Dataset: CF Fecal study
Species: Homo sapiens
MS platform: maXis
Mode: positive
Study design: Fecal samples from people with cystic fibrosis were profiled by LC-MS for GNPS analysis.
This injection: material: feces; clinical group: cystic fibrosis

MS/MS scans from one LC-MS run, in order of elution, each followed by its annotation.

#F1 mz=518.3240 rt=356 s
strong (>30%): 518.3236 [C26H49NO7P+ precursor] 184.0731 [C5H15NO4P+]
medium (5-30%): 500.3092 457.3266 357.2751 104.1068 [C5H14NO+]
weak (<5%): 264.2645 258.1104 [C8H21NO6P+] 124.9997 [C2H6O4P+]
Call: Lipid: LPC 18:3 (C26H48NO7P, [M+H]+).

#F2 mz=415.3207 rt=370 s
strong (>30%): 415.3204 [C27H43O3+ precursor] 398.3126 397.3101 [C27H41O2+ (H2O lost)]
medium (5-30%): 255.2080 239.1757 227.1799 [C17H23+ (C10H20O3 lost)] 213.1629 [C16H21+] 199.1470 [C15H19+] 187.1492 173.1316 [C13H17+] 159.1165 [C12H15+] 131.0857 [C10H11+] 119.0850 [C9H11+] 107.0849 [C8H11+]
Call: [M+H-2H2O]+, C27H46O5, CC(CCCC(C)C1CCC2C3C(O)CC4CC(O)CCC4(C)C3CC(O)C12C)C(=O)O, trihydroxycholestanoic acid [level 2]

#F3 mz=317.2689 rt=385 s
strong (>30%): 299.2576 [C18H35O3+ (H2O lost)] 281.2463 [C18H33O2+ (2 H2O lost)] 263.2368 [C18H31O+ (3 H2O lost)] 253.2537 [C17H33O+ (CH2O2 + H2O lost)] 245.2268 [C18H29+ (H8O4 lost)] 155.1428 [C10H19O+ (C8H18O3 lost)] 147.1153
medium (5-30%): 282.2475 246.2281 165.1266 [C11H17O+ (C7H20O3 lost)] 141.1285 137.0970 109.1012 [C8H13+] 95.0853 [C7H11+]
Call: The ion is C18H37O4+.

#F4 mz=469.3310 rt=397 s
strong (>30%): 451.3210 [C30H43O3+ (H2O lost)] 424.3291 423.3255 [C29H43O2+ (CH2O2 lost)] 405.3163 [C29H41O+ (CH2O2 + H2O lost)] 201.1640 [C15H21+] 187.1484 [C14H19+]
medium (5-30%): 469.3299 [C30H45O4+ precursor] 425.3377 173.1310 161.1329 [C12H17+] 147.1149 145.1009 [C11H13+] 121.1032 105.0711
Call: The ion is C30H45O4+.

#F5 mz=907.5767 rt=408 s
strong (>30%): 454.2923 313.2736 [C19H37O3+]
medium (5-30%): 907.5771 [C42H89N2O14P2+ precursor] 456.2978 455.2956 436.2801 [C21H43NO6P+] 314.2775 282.2834
weak (<5%): 393.2354 216.0612 155.0089 [C5H3N2O4+]
Call: The ion is C42H89N2O14P2+.

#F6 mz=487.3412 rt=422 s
strong (>30%): 314.2771 313.2730 [C19H37O3+ (C11H10O2 lost)]
medium (5-30%): 487.3439 [C30H47O5+ precursor] 469.3312 [C30H45O4+ (H2O lost)] 449.2641 423.3224 405.3197 213.1640 [C16H21+] 201.1632 [C15H21+] 190.1660 189.1632 [C14H21+] 135.1154 133.1002 [C10H13+] 121.1002 [C9H13+]
Call: The ion is C30H47O5+.

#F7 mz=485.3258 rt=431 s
strong (>30%): 485.3266 [C30H45O5+ precursor] 468.3199 467.3145 [C30H43O4+ (H2O lost)] 450.3062 449.3053 [C30H41O3+ (2 H2O lost)] 421.3100 [C29H41O2+ (CH2O2 + H2O lost)] 403.2991 [C29H39O+ (CH6O4 lost)] 199.1480 [C15H19+] 187.1475 [C14H19+] 149.0956 [C10H13O+]
medium (5-30%): 439.3180 [C29H43O3+ (CH2O2 lost)] 201.1636 [C15H21+] 185.1309 121.1013 [C9H13+]
Call: Ion C30H45O5+, likely [M+H]+ of C30H44O5; structure open.
Ranked candidates for C30H44O5 [M+H]+: Propapyriogenin A2, CC1(C)CC2C3=CC(O)C4C5(C)CCC(=O)C(C)(C)C5CCC4(C)C3(C)CCC2(C(=O)O)CC1=O 10%; C=C(C)C1CCC2(C(=O)O)CCC3(C(=O)O)C(CCC4C5(C)CCC(=O)C(C)(C)C5CCC43C)C12 4%; other 86%

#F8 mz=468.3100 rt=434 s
strong (>30%): 450.2924 425.3402 328.2968 327.2888 [C20H39O3+ (C2H8NO4P lost)] 296.2907 229.0473 [C6H14O7P+] 217.1583 [C15H21O+] 189.1626 [C14H21+] 175.1470 [C13H19+] 173.0231 155.0096 [C3H8O5P+]
medium (5-30%): 199.1462 149.1351 98.9838 [H4O4P+]
Call: Fragments are those of a lysophosphatidylethanolamine. Mass fits LPE 17:0, C22H46NO7P, as [M+H]+.

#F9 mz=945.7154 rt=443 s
strong (>30%): 474.3647 473.3622 [C30H49O4+] 455.3513 [C30H47O3+] 437.3412 [C30H45O2+] 427.3568 [C29H47O2+] 410.3481 409.3462 [C29H45O+] 207.1748 [C14H23O+] 205.1593 [C14H21O+] 203.1790 [C15H23+] 189.1635 [C14H21+]
medium (5-30%): 456.3575 438.3432 313.2533 [C22H33O+]
Call: The ion is C60H97O8+.

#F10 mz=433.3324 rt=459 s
strong (>30%): 433.3319 [C27H45O4+ precursor] 415.3203 [C27H43O3+ (H2O lost)] 273.2224 [C19H29O+ (C8H16O3 lost)] 255.2112 [C19H27+ (C8H18O4 lost)]
medium (5-30%): 416.3234 274.2252 256.2144 173.1323 [C13H17+] 161.1331 [C12H17+] 159.1165 [C12H15+] 147.1171 [C11H15+] 145.1011 [C11H13+] 135.1176 [C10H15+] 133.1013 [C10H13+]
Call: The ion is C27H45O4+.

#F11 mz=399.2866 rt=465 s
strong (>30%): 360.2953 359.2939 323.2734 [C24H35+ (H5NaO3 lost)]
medium (5-30%): 399.2867 [C24H40NaO3+ precursor] 341.2850 [C24H37O+ (H3NaO2 lost)] 324.2761 245.2259 [C18H29+ (C6H11NaO3 lost)] 195.1373 [C12H19O2+] 163.1478 [C12H19+] 159.1165 [C12H15+] 149.1325 [C11H17+] 135.1168 [C10H15+] 133.1007 [C10H13+] 121.1010 [C9H13+]
Call: [M+Na]+ of Lithocholic acid (C24H40O3); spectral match. CC(CCC(=O)O)C1CCC2C3CCC4CC(O)CCC4(C)C3CCC12C

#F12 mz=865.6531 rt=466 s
strong (>30%): 434.3351 433.3330 [C27H45O4+] 273.2221 [C19H29O+]
medium (5-30%): 435.3374 416.3234 415.3210 [C27H43O3+] 357.2780 [C24H37O2+] 274.2244 255.2110 [C19H27+]
Call: The ion is C54H89O8+.

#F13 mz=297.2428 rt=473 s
strong (>30%): 279.2328 [C18H31O2+ (H2O lost)]
medium (5-30%): 297.2426 [C18H33O3+ precursor] 280.2359 261.2204 [C18H29O+ (2 H2O lost)] 243.2107 [C18H27+ (3 H2O lost)] 181.1590 [C12H21O+ (C6H12O2 lost)] 165.1273 [C11H17O+ (C7H16O2 lost)] 163.1480 [C12H19+ (C6H14O3 lost)] 163.1112 [C11H15O+ (C7H18O2 lost)] 153.1273 [C10H17O+ (C8H16O2 lost)] 147.1169 [C11H15+ (C7H18O3 lost)] 135.1178 119.0860 [C9H11+ (C9H22O3 lost)]
weak (<5%): 109.0998
Call: The ion is C18H33O3+.

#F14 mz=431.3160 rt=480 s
strong (>30%): 431.3160 [C27H43O4+ precursor] 413.3054 [C27H41O3+ (H2O lost)] 271.2058 [C19H27O+ (C8H16O3 lost)] 253.1944 [C19H25+ (C8H18O4 lost)]
medium (5-30%): 414.3085 355.2620 [C24H35O2+ (C3H8O2 lost)] 272.2097 254.1998 201.1637 [C15H21+] 161.1323 [C12H17+] 159.1164 [C12H15+] 147.1166 [C11H15+] 145.1000
weak (<5%): 95.0870
Call: Ion C27H43O4+, likely [M+H]+ of C27H42O4; structure open. Class: Steroids and steroid derivatives.

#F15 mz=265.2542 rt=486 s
strong (>30%): 265.2532 [C18H33O+ precursor] 247.2428 [C18H31+ (H2O lost)]
medium (5-30%): 248.2462 177.1637 [C13H21+ (C5H12O lost)] 163.1483 [C12H19+ (C6H14O lost)] 149.1329 [C11H17+ (C7H16O lost)] 135.1171 [C10H15+ (C8H18O lost)] 109.1008 [C8H13+ (C10H20O lost)]
weak (<5%): 165.1638 [C12H21+ (C6H12O lost)] 123.1166 [C9H15+ (C9H18O lost)] 121.1014 [C9H13+ (C9H20O lost)] 111.1167 [C8H15+ (C10H18O lost)] 107.0852 [C8H11+ (C10H22O lost)] 95.0848 [C7H11+ (C11H22O lost)]
Call: The ion is C18H33O+.

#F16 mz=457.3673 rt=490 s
strong (>30%): 439.3572 [C30H47O2+ (H2O lost)] 421.3456 [C30H45O+ (2 H2O lost)] 203.1801 [C15H23+]
medium (5-30%): 457.3629 [C30H49O3+ precursor] 440.3575 217.1586 [C15H21O+] 213.1616 201.1674 191.1763 185.1309 175.1464 171.1160 [C13H15+] 159.1159 [C12H15+] 133.0995
Call: The ion is C30H49O3+.

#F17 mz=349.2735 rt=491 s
strong (>30%): 349.2738 [C22H37O3+ precursor]
medium (5-30%): 347.3495 293.2093 [C18H29O3+ (C4H8 lost)] 179.1422 [C12H19O+ (C10H18O2 lost)] 123.0801 [C8H11O+]
Call: The ion is C22H37O3+.
Ranked candidates for C22H36O3 [M+H]+: CCCC=Cc1oc(CCCCCCCCCCC(=O)O)c(C)c1C 13%; other 87%

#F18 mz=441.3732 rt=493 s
strong (>30%): 441.3727 [C30H49O2+ precursor] 423.3616 [C30H47O+ (H2O lost)] 203.1798 [C15H23+] 163.1472 [C12H19+]
medium (5-30%): 424.3651 229.1954 [C17H25+] 221.1915 215.1792 [C16H23+] 201.1642 [C15H21+] 175.1479 [C13H19+] 161.1335 149.1327 [C11H17+] 147.1166 [C11H15+] 133.1014 [C10H13+]
Call: Tentative: Soyaspongenol C (C30H48O2, [M+H]+), CC1(C)C=CC2(C)CCC3(C)C(=CCC4C5(C)CCC(O)C(C)(CO)C5CCC43C)C2C1, or a close isomer.

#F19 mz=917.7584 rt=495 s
strong (>30%): 442.3768 441.3726 [C30H49O2+] 423.3621 [C30H47O+]
medium (5-30%): 917.7540 [C60H101O6+ precursor] 424.3659 233.1894 [C16H25O+] 221.1911 [C15H25O+] 219.1741 [C15H23O+] 217.1940 [C16H25+] 215.1802 [C16H23+] 207.1743 [C14H23O+] 203.1802 [C15H23+] 189.1631 [C14H21+] 163.1498
Call: The ion is C60H101O6+.

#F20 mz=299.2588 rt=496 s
strong (>30%): 299.2585 [C18H35O3+ precursor] 281.2474 [C18H33O2+ (H2O lost)] 263.2354 [C18H31O+ (2 H2O lost)] 253.2529 [C17H33O+ (CH2O2 lost)] 245.2259 [C18H29+ (3 H2O lost)]
medium (5-30%): 282.2508 235.2431 [C17H31+ (CH2O2 + H2O lost)] 207.1753 175.1475 165.1279 163.1483 [C12H19+ (C6H16O3 lost)] 133.0990 109.1008 [C8H13+ (C10H22O3 lost)] 95.0855 [C7H11+]
Call: Ion C18H35O3+, likely [M+H]+ of C18H34O3; structure open.
Ranked candidates for C18H34O3 [M+H]+: 10-Oxooctadecanoic acid, CCCCCCCCC(=O)CCCCCCCCC(=O)O 22%; FA 18:1+1O, CCCCCCCCC1OC1CCCCCCCC(=O)O 5%; other 73%
